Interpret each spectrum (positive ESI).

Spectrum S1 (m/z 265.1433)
{"peaks": {"81.070": [20, "C6H9+"],"93.070": [40, "C7H9+"],"107.085": [19, "C8H11+"],"117.070": [18, "C9H9+"],"127.075": 38,"131.085": [24, "C10H11+"],"135.080": [46, "C9H11O+"],"139.075": 32,"173.132": [20, "C13H17+ (C2H4O4 lost)"],"201.127": [31, "C14H17O+ (CH2O2 + H2O lost)"],"219.138": [100, "C14H19O2+ (CH2O2 lost)"],"220.141": 18,"247.133": [76, "C15H19O3+ (H2O lost)"],"248.136": 16}}
Call: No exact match. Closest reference: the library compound, CC(C(=O)O)=C1CCC2(C)CCC(O)C(C)C2C1=O ([M+H]+ 267.1591), shifted by -2.0157 (-H2). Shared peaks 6, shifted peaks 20. Formula C15H20O4, [M+H]+. The link is tentative. Retention 166 s.

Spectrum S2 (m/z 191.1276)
{"peaks": {"57.034": 4,"73.065": [99, "C4H9O+"],"74.068": 3,"101.060": [100, "C5H9O2+ (C4H10O2 lost)"],"102.063": 6,"105.963": 3,"116.966": 5,"128.019": 5,"133.065": 5,"139.982": 8,"146.060": 9,"162.055": 4,"167.977": 15}}
Call: Likely formula C9H18O4 ([M+H]+, ion C9H19O4+). (p = 0.95). Retention 169 s.
Possible structures for C9H18O4 [M+H]+ (probability): 1-(1-methoxypropan-2-yloxy)propan-2-yl acetate, COCC(C)OCC(C)OC(C)=O (43%); 2-(1-methoxypropan-2-yloxy)propyl acetate, COCC(C)OC(C)COC(C)=O (6%); 2-(2-methoxypropoxy)propyl acetate, COC(C)COC(C)COC(C)=O (4%); other (47%)

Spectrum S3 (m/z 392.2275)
{"peaks": {"57.070": [14, "C4H9+"],"71.086": [11, "C5H11+"],"85.028": [15, "C4H5O2+"],"86.096": 100,"93.070": [12, "C7H9+"],"120.081": 80,"125.060": [15, "C7H9O2+"],"135.117": [77, "C10H15+"],"149.023": [87, "C8H5O3+"],"149.133": [11, "C11H17+"],"177.127": [16, "C12H17O+"],"195.138": [55, "C12H19O2+"],"233.165": 58,"261.160": 14}}
Call: Composition C18H34NO8+; not identified further. (p = 1.00). Retention 171 s.

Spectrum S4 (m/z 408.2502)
{"peaks": {"70.065": [100, "C4H8N+"],"72.081": [6, "C4H10N+"],"86.096": [20, "C5H12N+"],"100.076": [5, "C5H10NO+"],"162.055": [9, "C9H8NO2+"],"168.138": [58, "C10H18NO+"],"169.144": 6,"196.133": [67, "C11H18NO2+"],"197.137": 7,"213.123": [18, "C10H17N2O3+"],"213.160": [8, "C11H21N2O2+"],"214.163": 7,"293.185": [4, "C16H25N2O3+"],"331.129": 12}}
Call: Likely formula C21H33N3O5 ([M+H]+, ion C21H34N3O5+). (p = 0.95). Retention 179 s.
Possible structures for C21H33N3O5 [M+H]+ (probability): CC(C)CCC(=O)N1CCCC1C(=O)N1CCCC1C(=O)N1CCCC1C(=O)O (in silico) (20%); other (80%)

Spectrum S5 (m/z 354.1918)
{"peaks": {"59.050": [31, "C3H7O+"],"81.070": [28, "C6H9+"],"86.097": [95, "C5H12N+"],"95.085": [22, "C7H11+"],"109.101": [32, "C8H13+"],"117.070": [22, "C9H9+"],"123.116": [20, "C9H15+"],"131.070": [36, "C6H11O3+"],"135.080": [27, "C9H11O+"],"163.075": [33, "C10H11O2+"],"181.086": [22, "C10H13O3+"],"205.086": [100, "C12H13O3+"],"290.175": [63, "C17H24NO3+ (CH2O2 + H2O lost)"],"308.186": [36, "C17H26NO4+ (CH2O2 lost)"]}}
Call: Likely formula C18H27NO6 ([M+H]+, ion C18H28NO6+). (p = 0.93). Retention 179 s.
Possible structures for C18H27NO6 [M+H]+ (probability): CCC(C)C(NC(=O)CC1CCC(=O)C1CC=CCC(=O)O)C(=O)O (48%); other (52%)

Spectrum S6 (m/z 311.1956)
{"peaks": {"70.065": [100, "C4H8N+"],"71.069": 5,"81.070": [5, "C6H9+"],"99.080": 2,"124.076": 2,"136.076": [5, "C8H10NO+"],"168.138": [50, "C10H18NO+"],"169.141": 5,"196.133": [33, "C11H18NO2+"],"197.136": 5,"228.048": 3,"275.201": 2,"293.149": 6,"293.209": 2}}
Call: Likely formula C16H26N2O4 ([M+H]+, ion C16H27N2O4+). (p = 0.94). Retention 180 s.
Possible structures for C16H26N2O4 [M+H]+ (probability): CCCCCC(=O)N1CCCC1C(=O)N1CCCC1C(=O)O (in silico) (16%); other (84%)

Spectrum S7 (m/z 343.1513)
{"peaks": {"69.070": 3,"72.081": 2,"81.070": 4,"95.086": [8, "C7H11+"],"105.033": [13, "C7H5O+"],"107.086": 2,"121.101": [7, "C9H13+"],"163.075": [17, "C10H11O2+"],"164.080": 3,"187.036": [100, "C9H8NaO3+"],"188.040": 12,"308.295": 3,"325.321": 3,"343.151": [20, "C18H24NaO5+ precursor"]}}
Call: Likely formula C18H24O5 ([M+Na]+, ion C18H24NaO5+). (p = 0.93). Retention 251 s.

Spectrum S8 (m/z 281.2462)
{"peaks": {"55.055": [25, "C4H7+"],"57.070": [35, "C4H9+"],"67.055": [65, "C5H7+"],"69.070": [66, "C5H9+"],"81.070": [100, "C6H9+"],"82.073": 30,"83.086": [64, "C6H11+"],"95.086": [96, "C7H11+"],"96.089": 33,"97.101": [53, "C7H13+"],"109.101": [48, "C8H13+"],"121.101": [27, "C9H13+"],"133.101": [27, "C10H13+"],"245.226": [24, "C18H29+ (2 H2O lost)"]}}
Call: [M+H]+ of C18H32O2. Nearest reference: FA 18:2; the fit is partial. Retention 304 s.

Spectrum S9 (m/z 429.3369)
{"peaks": {"69.070": [28, "C5H9+"],"81.070": [43, "C6H9+"],"95.085": [56, "C7H11+"],"107.086": [46, "C8H11+"],"109.101": [37, "C8H13+"],"121.101": [27, "C9H13+"],"133.101": [34, "C10H13+"],"145.101": [47, "C11H13+"],"147.117": [42, "C11H15+"],"159.117": [47, "C12H15+"],"161.133": [29, "C12H17+"],"411.326": [100, "C28H43O2+ (H2O lost)"],"412.330": 28,"429.343": 48}}
Call: Composition C28H45O3+; not identified further. (p = 1.00). Retention 306 s.

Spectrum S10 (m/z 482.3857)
{"peaks": {"81.070": [13, "C6H9+"],"95.086": [17, "C7H11+"],"107.086": [12, "C8H11+"],"109.101": [14, "C8H13+"],"121.101": [13, "C9H13+"],"145.101": [18, "C11H13+"],"147.117": [18, "C11H15+"],"159.117": [19, "C12H15+"],"213.164": [12, "C16H21+"],"411.325": [100, "C28H43O2+ (H9NO3 lost)"],"412.328": 33,"429.336": [100, "C28H45O3+ (2 H2O + NH3 lost)"],"430.340": 36,"463.281": 16}}
Call: Likely formula C28H48O5 ([M+NH4]+, ion C28H52NO5+). (p = 0.97). Retention 307 s.
Possible structures for C28H48O5 [M+NH4]+ (probability): CC(CCC(C)C1CCC2C3C(O)CC4CC(O)CCC4(C)C3CC(O)C12C)C(C)C(=O)O (5%); CCC1C(O)C2C3CCC(C(C)CC(C)C(=O)O)C3(C)C(O)CC2C2(C)CCC(O)CC12C (4%); CCC1C2CC(O)CCC2(C)C2CC(O)C3(C)C(C(C)CC(C)C(=O)O)CCC3C2C1(C)O (3%); other (88%)

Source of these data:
Source: Mus musculus
Acquired on: Q Exactive
Preparation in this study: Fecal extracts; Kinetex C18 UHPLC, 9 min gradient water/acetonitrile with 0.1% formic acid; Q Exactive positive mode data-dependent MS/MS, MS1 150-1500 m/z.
Method: C18 UHPLC, Q Exactive, positive mode
Strain: C57BL/6N
Material: feces
Data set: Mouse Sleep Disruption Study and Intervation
